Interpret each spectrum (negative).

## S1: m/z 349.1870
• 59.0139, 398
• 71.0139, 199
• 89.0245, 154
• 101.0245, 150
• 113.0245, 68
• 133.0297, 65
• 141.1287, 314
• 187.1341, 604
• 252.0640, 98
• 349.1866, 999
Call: Likely formula C16H30O8 ([M-H]-, ion C16H29O8-). Collision energy 27.5.
Candidates for C16H30O8 [M-H]-, with the chance of each: CCCCCCCCC(OC1OC(CO)C(O)C(O)C1O)C(=O)O (in silico): 0.16; not listed: 0.84
Peaks: 59.0139 = C2H3O2-; 71.0139 = C3H3O2-; 89.0245 = C3H5O3-; 101.0245 = C4H5O3-; 113.0245 = C5H5O3-; 133.0297 = C8H5O2-; 141.1287 = C9H17O-; 187.1341 = C10H19O3-; 349.1866 = C16H29O8- (precursor)

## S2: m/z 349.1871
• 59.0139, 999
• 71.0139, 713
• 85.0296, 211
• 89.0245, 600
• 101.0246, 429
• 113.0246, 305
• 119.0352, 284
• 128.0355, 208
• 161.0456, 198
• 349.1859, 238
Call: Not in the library, but it fragments like 2-(6-hydroxy-2,6-dimethylocta-2,7-dienoxy)-6-(hydroxymethyl)oxane-3,4,5-triol (C=CC(C)(O)CCC=C(C)COC1OC(CO)C(O)C(O)C1O) offset by +18.0106 = +H2O. 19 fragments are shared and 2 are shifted. That gives C16H29O8-. Reads as water added: a hydrated form, or a less dehydrated ion of the same compound. The scaffold is a hypothesis. Collision energy 27.5.
Peaks: 59.0139 = C2H3O2-; 71.0139 = C3H3O2-; 85.0296 = C4H5O2-; 89.0245 = C3H5O3-; 101.0246 = C4H5O3-; 113.0246 = C5H5O3-; 119.0352 = C4H7O4-; 161.0456 = C6H9O5-; 349.1859 = C16H29O8- (precursor)

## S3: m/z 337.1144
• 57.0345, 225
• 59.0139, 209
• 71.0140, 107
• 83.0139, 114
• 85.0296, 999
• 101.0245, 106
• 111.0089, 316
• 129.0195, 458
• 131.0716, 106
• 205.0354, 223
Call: Likely formula C13H22O10 ([M-H]-, ion C13H21O10-). Collision energy 27.5.
Peaks: 57.0345 = C3H5O-; 59.0139 = C2H3O2-; 71.0140 = C3H3O2-; 83.0139 = C4H3O2-; 85.0296 = C4H5O2-; 101.0245 = C4H5O3-; 111.0089 = C5H3O3-; 129.0195 = C5H5O4-; 131.0716 = C6H11O3-; 205.0354 = C7H9O7-

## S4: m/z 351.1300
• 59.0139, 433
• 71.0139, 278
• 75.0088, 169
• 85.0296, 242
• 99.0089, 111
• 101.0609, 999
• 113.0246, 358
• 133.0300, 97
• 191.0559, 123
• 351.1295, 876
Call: Likely formula C14H24O10 ([M-H]-, ion C14H23O10-). Collision energy 27.5.
Peaks: 59.0139 = C2H3O2-; 71.0139 = C3H3O2-; 75.0088 = C2H3O3-; 85.0296 = C4H5O2-; 99.0089 = C4H3O3-; 101.0609 = C5H9O2-; 113.0246 = C5H5O3-; 133.0300 = C8H5O2-; 191.0559 = C7H11O6-; 351.1295 = C14H23O10- (precursor)

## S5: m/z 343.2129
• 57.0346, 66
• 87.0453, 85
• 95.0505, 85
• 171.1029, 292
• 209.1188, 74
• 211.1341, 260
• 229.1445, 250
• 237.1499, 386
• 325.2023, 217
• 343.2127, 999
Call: Ion formula C18H31O6-; adduct and structure open. Likely class: Fatty Acyls. Collision energy 27.5.
Peaks: 57.0346 = C3H5O-; 87.0453 = C4H7O2-; 95.0505 = C6H7O-; 171.1029 = C9H15O3-; 209.1188 = C12H17O3-; 211.1341 = C12H19O3-; 229.1445 = C12H21O4-; 237.1499 = C14H21O3-; 325.2023 = C18H29O5- loss of H2O; 343.2127 = C18H31O6- (precursor)

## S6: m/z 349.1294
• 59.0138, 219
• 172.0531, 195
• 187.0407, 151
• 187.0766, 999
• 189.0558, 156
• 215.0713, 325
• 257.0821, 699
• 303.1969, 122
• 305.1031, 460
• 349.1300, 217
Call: Likely formula C18H22O7 ([M-H]-, ion C18H21O7-). Collision energy 27.5.
Peaks: 59.0138 = C2H3O2-; 172.0531 = C11H8O2-•; 187.0407 = C11H7O3-; 187.0766 = C12H11O2-; 189.0558 = C11H9O3-; 215.0713 = C13H11O3-; 257.0821 = C15H13O4- loss of C3H8O3; 305.1031 = C16H17O6- loss of C2H4O; 349.1300 = C18H21O7- (precursor)

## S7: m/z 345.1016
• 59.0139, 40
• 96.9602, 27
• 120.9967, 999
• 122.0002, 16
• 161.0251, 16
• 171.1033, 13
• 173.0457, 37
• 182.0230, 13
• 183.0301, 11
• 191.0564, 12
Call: Likely formula C15H22O7S ([M-H]-, ion C15H21O7S-). Collision energy 27.5.
Candidates for C15H22O7S [M-H]-, with the chance of each: CC(=O)OC(CSC1CCC(=O)OC(C)CCC(=O)C1)C(=O)O: 0.12; CC1CCCCCC(=O)C(=O)CC(SCC(O)C(=O)O)C(=O)O1 (in silico): 0.06; not listed: 0.82
Peaks: 59.0139 = C2H3O2-; 120.9967 = C3H5O3S-

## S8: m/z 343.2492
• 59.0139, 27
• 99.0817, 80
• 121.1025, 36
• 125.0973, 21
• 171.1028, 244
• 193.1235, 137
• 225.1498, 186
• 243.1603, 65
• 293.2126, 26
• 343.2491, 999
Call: Likely formula C19H36O5 ([M-H]-, ion C19H35O5-). Collision energy 27.5.
Candidates for C19H36O5 [M-H]-, with the chance of each: 9,13-dihydroxy-12-methoxyoctadec-10-enoic acid, CCCCCC(O)C(C=CC(O)CCCCCCCC(=O)O)OC: 0.30; 9,13-dihydroxy-10-methoxyoctadec-11-enoic acid, CCCCCC(O)C=CC(OC)C(O)CCCCCCCC(=O)O: 0.05; 12,13-dihydroxy-11-methoxy-9-octadecenoic acid, CCCCCC(O)C(O)C(C=CCCCCCCCC(=O)O)OC: 0.04; not listed: 0.61
Peaks: 59.0139 = C2H3O2-; 99.0817 = C6H11O-; 121.1025 = C9H13-; 125.0973 = C8H13O-; 171.1028 = C9H15O3-; 225.1498 = C13H21O3-; 243.1603 = C13H23O4-; 293.2126 = C18H29O3- loss of CH6O2; 343.2491 = C19H35O5- (precursor)

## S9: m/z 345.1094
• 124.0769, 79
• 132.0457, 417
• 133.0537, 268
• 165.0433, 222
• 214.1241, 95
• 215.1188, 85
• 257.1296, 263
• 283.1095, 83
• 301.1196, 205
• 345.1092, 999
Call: Likely formula C17H18N2O6 ([M-H]-, ion C17H17N2O6-). Collision energy 27.5.
Peaks: 124.0769 = C7H10NO-; 132.0457 = C8H6NO-; 133.0537 = C8H7NO-•; 165.0433 = C8H7NO3-•; 214.1241 = C14H16NO-; 215.1188 = C13H15N2O-; 257.1296 = C15H17N2O2- loss of C2O4; 283.1095 = C16H15N2O3- loss of CH2O3; 301.1196 = C16H17N2O4- loss of CO2; 345.1092 = C17H17N2O6- (precursor)

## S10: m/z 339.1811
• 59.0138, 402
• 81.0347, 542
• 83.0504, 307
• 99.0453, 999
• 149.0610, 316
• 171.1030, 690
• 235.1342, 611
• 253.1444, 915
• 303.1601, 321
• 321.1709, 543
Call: Ion formula C18H27O6-; adduct and structure open. Collision energy 27.5.
Peaks: 59.0138 = C2H3O2-; 81.0347 = C5H5O-; 83.0504 = C5H7O-; 99.0453 = C5H7O2-; 149.0610 = C9H9O2-; 171.1030 = C9H15O3-; 235.1342 = C14H19O3-; 253.1444 = C14H21O4- loss of C4H6O2; 303.1601 = C18H23O4- loss of 2 H2O; 321.1709 = C18H25O5- loss of H2O

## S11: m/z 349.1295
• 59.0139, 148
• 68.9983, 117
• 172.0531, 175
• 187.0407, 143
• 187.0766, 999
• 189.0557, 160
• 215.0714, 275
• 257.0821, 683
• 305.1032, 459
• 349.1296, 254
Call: Likely formula C18H22O7 ([M-H]-, ion C18H21O7-). Collision energy 27.5.
Peaks: 59.0139 = C2H3O2-; 68.9983 = C3HO2-; 172.0531 = C11H8O2-•; 187.0407 = C11H7O3-; 187.0766 = C12H11O2-; 189.0557 = C11H9O3-; 215.0714 = C13H11O3-; 257.0821 = C15H13O4- loss of C3H8O3; 305.1032 = C16H17O6- loss of C2H4O; 349.1296 = C18H21O7- (precursor)

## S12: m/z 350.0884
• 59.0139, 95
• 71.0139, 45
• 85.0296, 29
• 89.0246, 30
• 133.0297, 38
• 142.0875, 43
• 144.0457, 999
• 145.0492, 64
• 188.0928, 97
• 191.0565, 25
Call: Likely formula C16H17NO8 ([M-H]-, ion C16H16NO8-). Collision energy 27.5.
Candidates for C16H17NO8 [M-H]-, with the chance of each: O=C(O)c1cc(OC2OC(CO)C(O)C(O)C2O)nc2ccccc12 (in silico): 0.07; O=C(O)c1nc2ccccc2cc1OC1OC(CO)C(O)C(O)C1O (in silico): 0.06; not listed: 0.87
Peaks: 59.0139 = C2H3O2-; 71.0139 = C3H3O2-; 144.0457 = C9H6NO-

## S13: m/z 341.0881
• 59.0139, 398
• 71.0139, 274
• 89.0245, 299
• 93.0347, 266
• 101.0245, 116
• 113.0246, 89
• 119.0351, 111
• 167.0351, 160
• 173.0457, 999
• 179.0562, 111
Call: Likely formula C15H18O9 ([M-H]-, ion C15H17O9-). Collision energy 27.5.
Peaks: 59.0139 = C2H3O2-; 71.0139 = C3H3O2-; 89.0245 = C3H5O3-; 93.0347 = C6H5O-; 101.0245 = C4H5O3-; 113.0246 = C5H5O3-; 119.0351 = C4H7O4-; 167.0351 = C8H7O4-; 173.0457 = C7H9O5-; 179.0562 = C6H11O6-

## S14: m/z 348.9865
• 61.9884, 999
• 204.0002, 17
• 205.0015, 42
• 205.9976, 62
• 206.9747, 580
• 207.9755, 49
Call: Unassigned. Collision energy 27.5.

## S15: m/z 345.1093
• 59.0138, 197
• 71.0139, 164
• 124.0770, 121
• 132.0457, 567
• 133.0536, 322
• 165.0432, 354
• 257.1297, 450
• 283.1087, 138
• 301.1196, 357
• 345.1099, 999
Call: Likely formula C17H18N2O6 ([M-H]-, ion C17H17N2O6-). Collision energy 27.5.
Peaks: 59.0138 = C2H3O2-; 71.0139 = C3H3O2-; 124.0770 = C7H10NO-; 132.0457 = C8H6NO-; 133.0536 = C8H7NO-•; 165.0432 = C8H7NO3-•; 257.1297 = C15H17N2O2- loss of C2O4; 283.1087 = C16H15N2O3- loss of CH2O3; 301.1196 = C16H17N2O4- loss of CO2; 345.1099 = C17H17N2O6- (precursor)

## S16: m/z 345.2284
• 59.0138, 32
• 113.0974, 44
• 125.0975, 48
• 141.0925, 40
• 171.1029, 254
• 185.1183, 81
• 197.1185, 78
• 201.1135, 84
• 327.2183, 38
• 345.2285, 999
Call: Likely formula C18H34O6 ([M-H]-, ion C18H33O6-). Collision energy 27.5.
Candidates for C18H34O6 [M-H]-, with the chance of each: CCCCCC(O)C(O)C1OC1C(O)CCCCCCCC(=O)O: 0.20; not listed: 0.80
Peaks: 59.0138 = C2H3O2-; 113.0974 = C7H13O-; 125.0975 = C8H13O-; 141.0925 = C8H13O2-; 171.1029 = C9H15O3-; 185.1183 = C10H17O3-; 197.1185 = C11H17O3-; 201.1135 = C10H17O4-; 327.2183 = C18H31O5- loss of H2O; 345.2285 = C18H33O6- (precursor)

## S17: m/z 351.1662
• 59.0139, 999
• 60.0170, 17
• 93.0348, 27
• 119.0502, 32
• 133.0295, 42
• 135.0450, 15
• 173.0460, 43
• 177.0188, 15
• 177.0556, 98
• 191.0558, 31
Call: Ion formula C15H27O9-; adduct and structure open. Collision energy 27.5.
Peaks: 59.0139 = C2H3O2-; 133.0295 = C8H5O2-; 173.0460 = C7H9O5-; 177.0556 = C10H9O3-

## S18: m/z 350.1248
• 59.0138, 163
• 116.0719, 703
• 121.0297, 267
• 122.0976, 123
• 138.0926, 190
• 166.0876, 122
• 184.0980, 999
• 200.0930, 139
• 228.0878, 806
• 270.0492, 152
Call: Ion formula probably C17H20NO7-. Collision energy 27.5.
Peaks: 59.0138 = C2H3O2-; 116.0719 = C5H10NO2-; 121.0297 = C7H5O2-; 122.0976 = C8H12N-; 138.0926 = C8H12NO-; 166.0876 = C9H12NO2-; 184.0980 = C9H14NO3-; 200.0930 = C9H14NO4-; 228.0878 = C10H14NO5-

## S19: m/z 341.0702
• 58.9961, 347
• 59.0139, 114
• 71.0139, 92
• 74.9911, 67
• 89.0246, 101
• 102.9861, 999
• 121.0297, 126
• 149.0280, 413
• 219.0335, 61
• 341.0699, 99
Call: Ion C15H17O7S-; neutral C15H18O7S, RDBE 7; structure open. Collision energy 27.5.
Peaks: 58.9961 = C2H3S-; 59.0139 = C2H3O2-; 71.0139 = C3H3O2-; 74.9911 = C2H3OS-; 89.0246 = C3H5O3-; 102.9861 = C3H3O2S-; 121.0297 = C7H5O2-; 149.0280 = C5H9O3S-; 219.0335 = C8H11O5S-; 341.0699 = C15H17O7S- (precursor)

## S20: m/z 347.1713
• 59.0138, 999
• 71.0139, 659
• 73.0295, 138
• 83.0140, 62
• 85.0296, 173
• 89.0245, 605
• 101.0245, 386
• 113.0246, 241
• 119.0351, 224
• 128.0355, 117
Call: Ion formula C16H27O8-; adduct and structure open. Collision energy 27.5.
Peaks: 59.0138 = C2H3O2-; 71.0139 = C3H3O2-; 73.0295 = C3H5O2-; 83.0140 = C4H3O2-; 85.0296 = C4H5O2-; 89.0245 = C3H5O3-; 101.0245 = C4H5O3-; 113.0246 = C5H5O3-; 119.0351 = C4H7O4-

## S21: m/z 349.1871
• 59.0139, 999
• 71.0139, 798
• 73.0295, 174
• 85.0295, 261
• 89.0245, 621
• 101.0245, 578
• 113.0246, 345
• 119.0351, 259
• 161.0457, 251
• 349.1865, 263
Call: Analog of 2-(6-hydroxy-2,6-dimethylocta-2,7-dienoxy)-6-(hydroxymethyl)oxane-3,4,5-triol (C=CC(C)(O)CCC=C(C)COC1OC(CO)C(O)C(O)C1O); mass difference +18.0106, +H2O. (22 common, 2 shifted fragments) Ion formula C16H29O8-. Likely change: water added: a hydrated form, or a less dehydrated ion of the same compound. Collision energy 27.5.
Peaks: 59.0139 = C2H3O2-; 71.0139 = C3H3O2-; 73.0295 = C3H5O2-; 85.0295 = C4H5O2-; 89.0245 = C3H5O3-; 101.0245 = C4H5O3-; 113.0246 = C5H5O3-; 119.0351 = C4H7O4-; 161.0457 = C6H9O5-; 349.1865 = C16H29O8- (precursor)

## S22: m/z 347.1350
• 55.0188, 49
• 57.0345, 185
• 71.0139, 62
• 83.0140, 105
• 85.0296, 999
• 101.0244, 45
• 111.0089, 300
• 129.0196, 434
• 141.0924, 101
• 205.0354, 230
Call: Ion formula C15H23O9-; adduct and structure open. Collision energy 27.5.
Peaks: 55.0188 = C3H3O-; 57.0345 = C3H5O-; 71.0139 = C3H3O2-; 83.0140 = C4H3O2-; 85.0296 = C4H5O2-; 101.0244 = C4H5O3-; 111.0089 = C5H3O3-; 129.0196 = C5H5O4-; 141.0924 = C8H13O2-; 205.0354 = C7H9O7-

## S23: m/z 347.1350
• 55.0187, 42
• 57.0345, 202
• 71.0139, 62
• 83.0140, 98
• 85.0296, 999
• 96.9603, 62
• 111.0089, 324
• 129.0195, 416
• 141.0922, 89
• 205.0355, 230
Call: Ion formula C15H23O9-; adduct and structure open. Collision energy 27.5.
Peaks: 55.0187 = C3H3O-; 57.0345 = C3H5O-; 71.0139 = C3H3O2-; 83.0140 = C4H3O2-; 85.0296 = C4H5O2-; 111.0089 = C5H3O3-; 129.0195 = C5H5O4-; 141.0922 = C8H13O2-; 205.0355 = C7H9O7-

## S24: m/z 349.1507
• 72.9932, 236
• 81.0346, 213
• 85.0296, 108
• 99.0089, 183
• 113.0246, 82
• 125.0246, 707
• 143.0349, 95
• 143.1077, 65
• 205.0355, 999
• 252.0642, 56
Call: Ion formula C15H25O9-; adduct and structure open. Collision energy 27.5.
Peaks: 72.9932 = C2HO3-; 81.0346 = C5H5O-; 85.0296 = C4H5O2-; 99.0089 = C4H3O3-; 113.0246 = C5H5O3-; 125.0246 = C6H5O3-; 143.0349 = C6H7O4-; 143.1077 = C8H15O2-; 205.0355 = C7H9O7-

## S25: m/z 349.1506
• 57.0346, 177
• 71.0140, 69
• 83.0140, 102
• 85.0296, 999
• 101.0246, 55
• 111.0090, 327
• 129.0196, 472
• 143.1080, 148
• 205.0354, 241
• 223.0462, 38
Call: Likely formula C15H26O9 ([M-H]-, ion C15H25O9-). Collision energy 27.5.
Peaks: 57.0346 = C3H5O-; 71.0140 = C3H3O2-; 83.0140 = C4H3O2-; 85.0296 = C4H5O2-; 101.0246 = C4H5O3-; 111.0090 = C5H3O3-; 129.0196 = C5H5O4-; 143.1080 = C8H15O2-; 205.0354 = C7H9O7-

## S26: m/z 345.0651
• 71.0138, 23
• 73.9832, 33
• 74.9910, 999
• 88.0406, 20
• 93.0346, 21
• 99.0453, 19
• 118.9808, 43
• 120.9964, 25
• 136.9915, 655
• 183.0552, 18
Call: Formula only (level 4): C14H18O8S, [M-H]-. Collision energy 27.5.
Peaks: 74.9910 = C2H3OS-; 118.9808 = C3H3O3S-; 136.9915 = C3H5O4S-

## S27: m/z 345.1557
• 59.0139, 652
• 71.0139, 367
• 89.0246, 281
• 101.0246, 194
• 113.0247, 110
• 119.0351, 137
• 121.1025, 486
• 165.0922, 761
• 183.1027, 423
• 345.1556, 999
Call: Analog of Hydroxytyrosol 1-O-glucoside (OCC1OC(OCCc2ccc(O)c(O)c2)C(O)C(O)C1O); mass difference +30.0470, +C2H6. (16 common, 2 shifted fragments) Ion C16H25O8-, neutral C16H26O8. The scaffold is a hypothesis. Collision energy 27.5.
Peaks: 59.0139 = C2H3O2-; 71.0139 = C3H3O2-; 89.0246 = C3H5O3-; 101.0246 = C4H5O3-; 113.0247 = C5H5O3-; 119.0351 = C4H7O4-; 165.0922 = C10H13O2-; 183.1027 = C10H15O3-; 345.1556 = C16H25O8- (precursor)

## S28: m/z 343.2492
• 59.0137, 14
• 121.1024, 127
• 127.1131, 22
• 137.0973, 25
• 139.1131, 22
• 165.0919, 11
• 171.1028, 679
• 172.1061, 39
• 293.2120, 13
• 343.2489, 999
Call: Likely formula C19H36O5 ([M-H]-, ion C19H35O5-). Collision energy 27.5.
Candidates for C19H36O5 [M-H]-, with the chance of each: 9,13-dihydroxy-10-methoxyoctadec-11-enoic acid, CCCCCC(O)C=CC(OC)C(O)CCCCCCCC(=O)O: 0.30; 9,12-dihydroxy-13-methoxyoctadec-10-enoic acid, CCCCCC(OC)C(O)C=CC(O)CCCCCCCC(=O)O: 0.06; 9,13-dihydroxy-12-methoxyoctadec-10-enoic acid, CCCCCC(O)C(C=CC(O)CCCCCCCC(=O)O)OC: 0.05; not listed: 0.59
Peaks: 121.1024 = C9H13-; 171.1028 = C9H15O3-; 343.2489 = C19H35O5- (precursor)

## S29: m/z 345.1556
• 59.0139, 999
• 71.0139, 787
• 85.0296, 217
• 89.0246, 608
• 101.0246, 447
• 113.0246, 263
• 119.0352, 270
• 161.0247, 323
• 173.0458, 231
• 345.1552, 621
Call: Likely formula C16H26O8 ([M-H]-, ion C16H25O8-). Collision energy 27.5.
Peaks: 59.0139 = C2H3O2-; 71.0139 = C3H3O2-; 85.0296 = C4H5O2-; 89.0246 = C3H5O3-; 101.0246 = C4H5O3-; 113.0246 = C5H5O3-; 119.0352 = C4H7O4-; 161.0247 = C9H5O3-; 173.0458 = C7H9O5-; 345.1552 = C16H25O8- (precursor)

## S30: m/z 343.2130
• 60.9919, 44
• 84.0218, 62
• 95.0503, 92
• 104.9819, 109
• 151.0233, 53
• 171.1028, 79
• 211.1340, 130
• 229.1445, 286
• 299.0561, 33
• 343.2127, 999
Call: Ion formula C18H31O6-; adduct and structure open. Collision energy 27.5.
Peaks: 95.0503 = C6H7O-; 171.1028 = C9H15O3-; 211.1340 = C12H19O3-; 229.1445 = C12H21O4-; 343.2127 = C18H31O6- (precursor)

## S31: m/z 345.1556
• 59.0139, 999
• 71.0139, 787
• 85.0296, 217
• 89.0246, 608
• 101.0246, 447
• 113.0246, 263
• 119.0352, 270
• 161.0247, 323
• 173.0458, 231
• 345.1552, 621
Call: Likely formula C16H26O8 ([M-H]-, ion C16H25O8-). Collision energy 27.5.
Peaks: 59.0139 = C2H3O2-; 71.0139 = C3H3O2-; 85.0296 = C4H5O2-; 89.0246 = C3H5O3-; 101.0246 = C4H5O3-; 113.0246 = C5H5O3-; 119.0352 = C4H7O4-; 161.0247 = C9H5O3-; 173.0458 = C7H9O5-; 345.1552 = C16H25O8- (precursor)

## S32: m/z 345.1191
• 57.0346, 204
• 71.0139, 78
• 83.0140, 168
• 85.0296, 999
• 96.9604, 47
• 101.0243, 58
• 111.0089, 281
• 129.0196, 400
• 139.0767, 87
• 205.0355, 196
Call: Ion formula C15H21O9-; adduct and structure open. Collision energy 27.5.
Peaks: 57.0346 = C3H5O-; 71.0139 = C3H3O2-; 83.0140 = C4H3O2-; 85.0296 = C4H5O2-; 101.0243 = C4H5O3-; 111.0089 = C5H3O3-; 129.0196 = C5H5O4-; 139.0767 = C8H11O2-; 205.0355 = C7H9O7-

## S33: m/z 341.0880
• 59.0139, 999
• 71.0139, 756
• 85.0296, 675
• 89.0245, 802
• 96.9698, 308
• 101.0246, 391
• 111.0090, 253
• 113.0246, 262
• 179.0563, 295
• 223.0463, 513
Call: Likely formula C15H18O9 ([M-H]-, ion C15H17O9-). Collision energy 27.5.
Peaks: 59.0139 = C2H3O2-; 71.0139 = C3H3O2-; 85.0296 = C4H5O2-; 89.0245 = C3H5O3-; 101.0246 = C4H5O3-; 111.0090 = C5H3O3-; 113.0246 = C5H5O3-; 179.0563 = C6H11O6-; 223.0463 = C7H11O8-

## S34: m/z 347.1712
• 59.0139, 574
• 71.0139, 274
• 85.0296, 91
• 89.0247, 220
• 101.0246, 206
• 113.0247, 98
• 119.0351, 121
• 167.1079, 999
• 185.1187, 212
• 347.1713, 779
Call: Ion formula C16H27O8-; adduct and structure open. Collision energy 27.5.
Peaks: 59.0139 = C2H3O2-; 71.0139 = C3H3O2-; 85.0296 = C4H5O2-; 89.0247 = C3H5O3-; 101.0246 = C4H5O3-; 113.0247 = C5H5O3-; 119.0351 = C4H7O4-; 167.1079 = C10H15O2-; 185.1187 = C10H17O3-; 347.1713 = C16H27O8- (precursor)

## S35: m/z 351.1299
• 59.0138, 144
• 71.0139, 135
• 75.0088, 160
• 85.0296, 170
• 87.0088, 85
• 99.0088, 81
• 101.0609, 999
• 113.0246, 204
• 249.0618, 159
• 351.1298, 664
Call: Likely formula C14H24O10 ([M-H]-, ion C14H23O10-). Collision energy 27.5.
Peaks: 59.0138 = C2H3O2-; 71.0139 = C3H3O2-; 75.0088 = C2H3O3-; 85.0296 = C4H5O2-; 87.0088 = C3H3O3-; 99.0088 = C4H3O3-; 101.0609 = C5H9O2-; 113.0246 = C5H5O3-; 249.0618 = C9H13O8-; 351.1298 = C14H23O10- (precursor)

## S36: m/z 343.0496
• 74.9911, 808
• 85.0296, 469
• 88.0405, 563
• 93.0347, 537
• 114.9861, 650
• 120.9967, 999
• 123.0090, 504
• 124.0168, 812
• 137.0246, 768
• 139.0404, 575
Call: Level 4: C14H16O8S | [M-H]-. Collision energy 27.5.
Peaks: 74.9911 = C2H3OS-; 85.0296 = C4H5O2-; 93.0347 = C6H5O-; 114.9861 = C4H3O2S-; 120.9967 = C3H5O3S-; 124.0168 = C6H4O3-•; 137.0246 = C7H5O3-; 139.0404 = C7H7O3-

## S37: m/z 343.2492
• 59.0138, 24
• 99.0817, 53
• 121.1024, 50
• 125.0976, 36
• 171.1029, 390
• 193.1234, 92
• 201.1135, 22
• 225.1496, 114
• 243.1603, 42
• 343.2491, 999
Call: Likely formula C19H36O5 ([M-H]-, ion C19H35O5-). Collision energy 27.5.
Candidates for C19H36O5 [M-H]-, with the chance of each: 9,13-dihydroxy-12-methoxyoctadec-10-enoic acid, CCCCCC(O)C(C=CC(O)CCCCCCCC(=O)O)OC: 0.30; 9,13-dihydroxy-10-methoxyoctadec-11-enoic acid, CCCCCC(O)C=CC(OC)C(O)CCCCCCCC(=O)O: 0.05; 12,13-dihydroxy-11-methoxy-9-octadecenoic acid, CCCCCC(O)C(O)C(C=CCCCCCCCC(=O)O)OC: 0.04; not listed: 0.61
Peaks: 59.0138 = C2H3O2-; 99.0817 = C6H11O-; 121.1024 = C9H13-; 125.0976 = C8H13O-; 171.1029 = C9H15O3-; 201.1135 = C10H17O4-; 225.1496 = C13H21O3-; 243.1603 = C13H23O4-; 343.2491 = C19H35O5- (precursor)

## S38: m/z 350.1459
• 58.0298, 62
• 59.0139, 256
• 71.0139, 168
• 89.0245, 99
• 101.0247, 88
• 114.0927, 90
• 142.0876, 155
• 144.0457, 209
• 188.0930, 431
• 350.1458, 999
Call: Likely formula C14H25NO9 ([M-H]-, ion C14H24NO9-). Collision energy 27.5.
Peaks: 58.0298 = C2H4NO-; 59.0139 = C2H3O2-; 71.0139 = C3H3O2-; 89.0245 = C3H5O3-; 101.0247 = C4H5O3-; 114.0927 = C6H12NO-; 142.0876 = C7H12NO2-; 144.0457 = C9H6NO-; 188.0930 = C8H14NO4-; 350.1458 = C14H24NO9- (precursor)

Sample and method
Organism listed for the study: Juncus setchuensis
Acquired on: Q Exactive
Study: Reference metabolome of Juncus setchuensis, several tissues, redundant spectra removed
